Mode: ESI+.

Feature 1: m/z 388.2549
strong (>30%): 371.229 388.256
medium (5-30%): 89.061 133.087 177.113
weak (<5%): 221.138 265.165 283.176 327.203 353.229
[M+NH4]+ of C16H34O9: Octaethylene glycol, OCCOCCOCCOCCOCCOCCOCCOCCO. Class: Organooxygen compounds. Retention 23 s.
Possible structures for C16H34O9 [M+NH4]+ (probability): Octaethylene glycol, OCCOCCOCCOCCOCCOCCOCCOCCO 91%; not listed 9%
Annotated peaks: 388.256 C16H38NO9+ precursor; 371.229 C16H35O9+ loss of NH3; 177.113 C8H17O4+ (*CCOCCOCCOCCO); 133.087 C6H13O3+ (*CCOCCOCCO)

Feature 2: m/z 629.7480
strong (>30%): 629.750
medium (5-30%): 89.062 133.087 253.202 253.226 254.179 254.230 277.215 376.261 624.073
Unassigned. Retention 37 s.

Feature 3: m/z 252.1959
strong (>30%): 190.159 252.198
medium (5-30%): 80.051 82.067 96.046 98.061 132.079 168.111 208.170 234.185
Ion formula C15H26NO2+; adduct and structure open. Retention 39 s.
Annotated peaks: 252.198 C15H26NO2+ precursor; 234.185 C15H24NO+ loss of H2O; 208.170 C13H22NO+ loss of C2H4O; 190.159 C13H20N+ loss of C2H6O2

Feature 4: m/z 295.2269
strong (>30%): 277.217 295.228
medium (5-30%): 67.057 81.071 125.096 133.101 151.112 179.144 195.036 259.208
Ion formula C18H31O3+; adduct and structure open. Retention 49 s.
Annotated peaks: 295.228 C18H31O3+ precursor; 277.217 C18H29O2+ loss of H2O; 259.208 C18H27O+ loss of 2 H2O; 179.144 C12H19O+; 151.112 C10H15O+; 133.101 C10H13+; 125.096 C8H13O+

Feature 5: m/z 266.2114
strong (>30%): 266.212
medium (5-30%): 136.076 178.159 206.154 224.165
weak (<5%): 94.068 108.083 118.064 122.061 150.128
Ion formula C16H28NO2+; adduct and structure open. Retention 51 s.
Annotated peaks: 266.212 C16H28NO2+ precursor; 224.165 C13H22NO2+ loss of C3H6; 206.154 C13H20NO+ loss of C3H8O; 178.159 C12H20N+ loss of C4H8O2; 150.128 C10H16N+; 136.076 C8H10NO+; 122.061 C7H8NO+

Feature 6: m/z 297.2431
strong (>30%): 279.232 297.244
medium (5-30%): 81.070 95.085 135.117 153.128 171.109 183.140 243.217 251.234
Ion formula C18H33O3+; adduct and structure open. Retention 57 s.
Annotated peaks: 297.244 C18H33O3+ precursor; 279.232 C18H31O2+ loss of H2O; 153.128 C10H17O+; 135.117 C10H15+; 95.085 C7H11+; 81.070 C6H9+

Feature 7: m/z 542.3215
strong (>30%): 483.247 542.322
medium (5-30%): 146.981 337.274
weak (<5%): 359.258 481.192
Likely formula C26H50NO7P ([M+Na]+, ion C26H50NNaO7P+). Class: Glycerophospholipids. Retention 78 s.
Annotated peaks: 542.322 C26H50NNaO7P+ precursor; 483.247 C23H41NaO7P+ loss of C3H9N; 337.274 C21H37O3+; 146.981 C2H5NaO4P+

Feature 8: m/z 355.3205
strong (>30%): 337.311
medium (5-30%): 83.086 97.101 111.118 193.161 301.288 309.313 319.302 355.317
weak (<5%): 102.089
Ion formula C22H43O3+; adduct and structure open. Retention 79 s.
Annotated peaks: 355.317 C22H43O3+ precursor; 337.311 C22H41O2+ loss of H2O; 301.288 C22H37+ loss of 3 H2O; 111.118 C8H15+; 97.101 C7H13+; 83.086 C6H11+

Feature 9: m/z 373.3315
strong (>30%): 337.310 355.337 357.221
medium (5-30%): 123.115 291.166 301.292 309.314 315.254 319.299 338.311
Likely formula C22H44O4 ([M+H]+, ion C22H45O4+). Retention 80 s.
Possible structures for C22H44O4 [M+H]+ (probability): 11,14-dihydroxydocosanoic acid, CCCCCCCCC(O)CCC(O)CCCCCCCCCC(=O)O 27%; 10,13-dihydroxydocosanoic acid, CCCCCCCCCC(O)CCC(O)CCCCCCCCC(=O)O 15%; 12,15-dihydroxydocosanoic acid, CCCCCCCC(O)CCC(O)CCCCCCCCCCC(=O)O 9%; 13,14-dihydroxy-docosanoic acid, CCCCCCCCC(O)C(O)CCCCCCCCCCCC(=O)O 5%; not listed 44%
Annotated peaks: 337.310 C22H41O2+ loss of 2 H2O; 319.299 C22H39O+ loss of 3 H2O; 315.254 C18H35O4+ loss of C4H10

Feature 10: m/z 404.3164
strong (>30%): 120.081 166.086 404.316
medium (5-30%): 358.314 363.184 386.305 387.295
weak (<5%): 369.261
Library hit: Phe-C16:0; C25H41NO3; [M+H]+; CCCCCCCCCCCCCCCC(=O)NC(Cc1ccccc1)C(=O)O. Alternative with the same formula: FA 16:0 amide of phenylalanine. Retention 104 s.
Annotated peaks: 404.316 C25H42NO3+ precursor; 166.086 C9H12NO2+; 120.081 C8H10N+

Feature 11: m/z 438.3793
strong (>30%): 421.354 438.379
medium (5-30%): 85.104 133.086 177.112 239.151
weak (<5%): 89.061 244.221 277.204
Likely formula C23H48O6 ([M+NH4]+, ion C23H52NO6+). Class: Organooxygen compounds. Retention 105 s.
Possible structures for C23H48O6 [M+NH4]+ (probability): 2-[2-[2-[2-(2-tridecoxyethoxy)ethoxy]ethoxy]ethoxy]ethanol, CCCCCCCCCCCCCOCCOCCOCCOCCOCCO 13%; CC(C)CCCCCCCCCCOCCOCCOCCOCCOCCO 9%; CCCCCCCCCCC(C)COCCOCCOCCOCCOCCO (in silico) 3%; not listed 75%
Annotated peaks: 438.379 C23H52NO6+ precursor; 421.354 C23H49O6+ loss of NH3

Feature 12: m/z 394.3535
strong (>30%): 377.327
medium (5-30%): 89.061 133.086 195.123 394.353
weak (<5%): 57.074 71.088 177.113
Likely formula C21H44O5 ([M+NH4]+, ion C21H48NO5+). Class: Organooxygen compounds. Retention 109 s.
Possible structures for C21H44O5 [M+NH4]+ (probability): 2-[2-[2-(2-tridecoxyethoxy)ethoxy]ethoxy]ethanol, CCCCCCCCCCCCCOCCOCCOCCOCCO 26%; 2-[2-[2-[2-(11-methyldodecoxy)ethoxy]ethoxy]ethoxy]ethanol, CC(C)CCCCCCCCCCOCCOCCOCCOCCO 3%; not listed 71%
Annotated peaks: 394.353 C21H48NO5+ precursor; 377.327 C21H45O5+ loss of NH3; 195.123 C8H19O5+

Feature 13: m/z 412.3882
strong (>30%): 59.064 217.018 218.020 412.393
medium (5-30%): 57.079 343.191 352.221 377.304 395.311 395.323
Not annotated. Retention 110 s.

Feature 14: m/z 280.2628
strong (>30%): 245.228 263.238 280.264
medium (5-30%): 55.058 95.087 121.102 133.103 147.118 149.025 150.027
Ion formula C18H34NO+; adduct and structure open. Retention 126 s.
Annotated peaks: 280.264 C18H34NO+ precursor; 263.238 C18H31O+ loss of NH3; 245.228 C18H29+ loss of H2O + NH3; 147.118 C11H15+; 121.102 C9H13+

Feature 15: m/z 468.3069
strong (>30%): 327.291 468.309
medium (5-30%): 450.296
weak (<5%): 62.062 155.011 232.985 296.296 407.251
LPE 17:0, C22H46NO7P, [M+H]+; lysophosphatidylethanolamine by its class-specific fragments. Retention 127 s.
Annotated peaks: 468.309 C22H47NO7P+ precursor; 327.291 C20H39O3+; 296.296 C19H38NO+; 155.011 C3H8O5P+

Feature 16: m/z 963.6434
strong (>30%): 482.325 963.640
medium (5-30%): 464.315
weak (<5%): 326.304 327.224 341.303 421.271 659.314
Ion formula C46H97N2O14P2+; adduct and structure open. Class: Glycerophospholipids. Retention 154 s.

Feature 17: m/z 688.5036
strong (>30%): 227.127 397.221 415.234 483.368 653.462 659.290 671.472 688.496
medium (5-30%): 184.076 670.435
Ion formula C37H70NO10+; adduct and structure open. Class: Glycerolipids. Retention 156 s.
Annotated peaks: 688.496 C37H70NO10+ precursor; 671.472 C37H67O10+ loss of NH3; 653.462 C37H65O9+ loss of H2O + NH3; 483.368 C28H51O6+; 415.234 C21H35O8+; 227.127 C12H19O4+; 184.076 C12H10NO+

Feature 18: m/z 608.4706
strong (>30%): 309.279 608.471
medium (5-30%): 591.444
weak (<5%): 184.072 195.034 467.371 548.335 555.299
Likely formula C32H62O9 ([M+NH4]+, ion C32H66NO9+). Class: Fatty Acyls. Retention 181 s.
Possible structures for C32H62O9 [M+NH4]+ (probability): CCCCCCCCC=CCCCCCCCC(=O)OCCOCCOCCOCCOCCOCCOCCO (in silico) 16%; not listed 84%
Annotated peaks: 608.471 C32H66NO9+ precursor; 591.444 C32H63O9+ loss of NH3; 309.279 C20H37O2+

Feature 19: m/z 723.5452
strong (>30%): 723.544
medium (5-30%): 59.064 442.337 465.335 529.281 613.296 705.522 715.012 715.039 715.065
No annotation. Retention 183 s.

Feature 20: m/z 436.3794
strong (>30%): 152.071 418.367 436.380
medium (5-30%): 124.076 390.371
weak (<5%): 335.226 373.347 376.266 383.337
Ion formula C27H50NO3+; adduct and structure open. Retention 185 s.
Annotated peaks: 436.380 C27H50NO3+ precursor; 418.367 C27H48NO2+ loss of H2O; 373.347 C26H45O+ loss of CH5NO2; 152.071 C8H10NO2+; 124.076 C7H10NO+

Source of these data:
Organism listed for the study: Homo sapiens/Rattus norvegicus
Method: QTOF positive mode
Data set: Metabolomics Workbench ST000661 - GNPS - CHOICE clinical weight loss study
